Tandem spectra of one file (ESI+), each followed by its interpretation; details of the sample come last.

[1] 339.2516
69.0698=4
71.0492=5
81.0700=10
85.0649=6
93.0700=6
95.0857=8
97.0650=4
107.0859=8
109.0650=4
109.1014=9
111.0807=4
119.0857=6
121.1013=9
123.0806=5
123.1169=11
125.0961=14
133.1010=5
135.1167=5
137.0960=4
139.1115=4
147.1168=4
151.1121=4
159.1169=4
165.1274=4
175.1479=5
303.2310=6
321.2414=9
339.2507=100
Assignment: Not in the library, but it fragments like FA 18:2;O offset by +42.0106 = +C2H2O. That gives C20H34O4 ([M+H]+). The scaffold is a hypothesis. RT = 321 s.
Peaks: 339.2507 C20H35O4+ precursor | 321.2414 C20H33O3+ loss of H2O | 303.2310 C20H31O2+ loss of 2 H2O | 165.1274 C11H17O+ | 159.1169 C12H15+ | 151.1121 C10H15O+ | 147.1168 C11H15+ | 139.1115 C9H15O+ | 137.0960 C9H13O+ | 135.1167 C10H15+ | 133.1010 C10H13+ | 125.0961 C8H13O+ | 123.1169 C9H15+ | 123.0806 C8H11O+ | 121.1013 C9H13+ | 119.0857 C9H11+ | 111.0807 C7H11O+ | 109.1014 C8H13+ | 109.0650 C7H9O+ | 107.0859 C8H11+ | 97.0650 C6H9O+ | 95.0857 C7H11+ | 93.0700 C7H9+ | 85.0649 C5H9O+ | 81.0700 C6H9+ | 71.0492 C4H7O+ | 69.0698 C5H9+

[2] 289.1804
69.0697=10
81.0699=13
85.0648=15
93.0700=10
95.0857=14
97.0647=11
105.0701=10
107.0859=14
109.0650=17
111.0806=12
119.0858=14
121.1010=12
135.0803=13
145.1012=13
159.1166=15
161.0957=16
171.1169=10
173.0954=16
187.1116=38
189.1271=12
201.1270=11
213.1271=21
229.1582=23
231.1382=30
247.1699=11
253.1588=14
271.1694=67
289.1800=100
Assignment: Ion formula C18H25O3+; adduct and structure open. (p = 0.99). RT = 322 s.
Peaks: 289.1800 C18H25O3+ precursor | 271.1694 C18H23O2+ loss of H2O | 253.1588 C18H21O+ loss of 2 H2O | 247.1699 C16H23O2+ loss of C2H2O | 231.1382 C15H19O2+ loss of C3H6O | 229.1582 C16H21O+ loss of C2H4O2 | 213.1271 C15H17O+ loss of C3H8O2 | 201.1270 C14H17O+ loss of C4H8O2 | 189.1271 C13H17O+ | 187.1116 C13H15O+ | 173.0954 C12H13O+ | 171.1169 C13H15+ | 161.0957 C11H13O+ | 159.1166 C12H15+ | 145.1012 C11H13+ | 135.0803 C9H11O+ | 121.1010 C9H13+ | 119.0858 C9H11+ | 111.0806 C7H11O+ | 109.0650 C7H9O+ | 107.0859 C8H11+ | 105.0701 C8H9+ | 97.0647 C6H9O+ | 95.0857 C7H11+ | 93.0700 C7H9+ | 85.0648 C5H9O+ | 81.0699 C6H9+ | 69.0697 C5H9+
Possible structures for C18H24O3 [M+H]+ (probability): 19% CC(=O)C=CC=C(C)C=CC1=C(C)C(=O)C(O)CC1(C)C | 4% CC(=O)CCC1(C)C(=O)CCC2(C)c3cocc3CCC12 | 77% none of these

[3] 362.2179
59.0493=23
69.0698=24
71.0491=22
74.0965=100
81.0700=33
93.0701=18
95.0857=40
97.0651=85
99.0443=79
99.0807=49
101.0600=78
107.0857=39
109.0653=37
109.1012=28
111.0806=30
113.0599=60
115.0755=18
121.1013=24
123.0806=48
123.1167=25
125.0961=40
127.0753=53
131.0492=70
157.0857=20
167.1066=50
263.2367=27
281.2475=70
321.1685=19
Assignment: Ion formula C17H32NO7+; adduct and structure open. (p = 0.98). RT = 321 s.
Peaks: 167.1066 C10H15O2+ | 157.0857 C8H13O3+ | 131.0492 C9H7O+ | 127.0753 C7H11O2+ | 125.0961 C8H13O+ | 123.1167 C9H15+ | 123.0806 C8H11O+ | 121.1013 C9H13+ | 115.0755 C6H11O2+ | 113.0599 C6H9O2+ | 111.0806 C7H11O+ | 109.1012 C8H13+ | 109.0653 C7H9O+ | 107.0857 C8H11+ | 101.0600 C5H9O2+ | 99.0807 C6H11O+ | 99.0443 C5H7O2+ | 97.0651 C6H9O+ | 95.0857 C7H11+ | 93.0701 C7H9+ | 81.0700 C6H9+ | 71.0491 C4H7O+ | 69.0698 C5H9+ | 59.0493 C3H7O+

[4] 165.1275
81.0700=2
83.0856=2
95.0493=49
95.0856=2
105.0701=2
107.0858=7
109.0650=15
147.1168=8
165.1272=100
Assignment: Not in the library, but it fragments like Cashmeran (CC1C(C)(C)C2=C(C(=O)CCC2)C1(C)C) offset by -42.0470 = -C3H6. Ion C11H17O+, neutral C11H16O. The formula is firmer than the structure. RT = 323 s.
Peaks: 165.1272 C11H17O+ precursor | 147.1168 C11H15+ loss of H2O | 109.0650 C7H9O+ loss of C4H8 | 107.0858 C8H11+ loss of C3H6O | 105.0701 C8H9+ loss of C3H8O | 95.0856 C7H11+ loss of C4H6O | 95.0493 C6H7O+ loss of C5H10 | 81.0700 C6H9+ loss of C5H8O

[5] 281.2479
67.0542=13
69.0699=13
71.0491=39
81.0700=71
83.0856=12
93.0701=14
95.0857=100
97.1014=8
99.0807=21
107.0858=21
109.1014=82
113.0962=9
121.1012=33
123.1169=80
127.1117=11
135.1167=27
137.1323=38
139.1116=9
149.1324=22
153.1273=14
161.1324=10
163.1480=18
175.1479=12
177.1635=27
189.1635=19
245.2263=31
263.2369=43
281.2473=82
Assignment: Ion formula C18H33O2+; adduct and structure open. (p = 1.00). RT = 320 s.
Peaks: 281.2473 C18H33O2+ precursor | 263.2369 C18H31O+ loss of H2O | 245.2263 C18H29+ loss of 2 H2O | 177.1635 C13H21+ | 163.1480 C12H19+ | 153.1273 C10H17O+ | 149.1324 C11H17+ | 139.1116 C9H15O+ | 137.1323 C10H17+ | 135.1167 C10H15+ | 127.1117 C8H15O+ | 123.1169 C9H15+ | 121.1012 C9H13+ | 113.0962 C7H13O+ | 109.1014 C8H13+ | 107.0858 C8H11+ | 99.0807 C6H11O+ | 97.1014 C7H13+ | 95.0857 C7H11+ | 93.0701 C7H9+ | 83.0856 C6H11+ | 81.0700 C6H9+ | 71.0491 C4H7O+ | 69.0699 C5H9+ | 67.0542 C5H7+

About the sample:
Organism listed for the study: Cyanobacteria
Instrument: Q Exactive
Study design: Non-targeted LC-MS/MS of dissolved organic matter (DOM) extracted with PPL solid phase from cyanobacteria samples.
Preparation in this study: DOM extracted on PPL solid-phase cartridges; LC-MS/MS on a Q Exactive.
Extract: PPL solid phase extraction
Material: dissolved organic matter PPL extract
Dataset: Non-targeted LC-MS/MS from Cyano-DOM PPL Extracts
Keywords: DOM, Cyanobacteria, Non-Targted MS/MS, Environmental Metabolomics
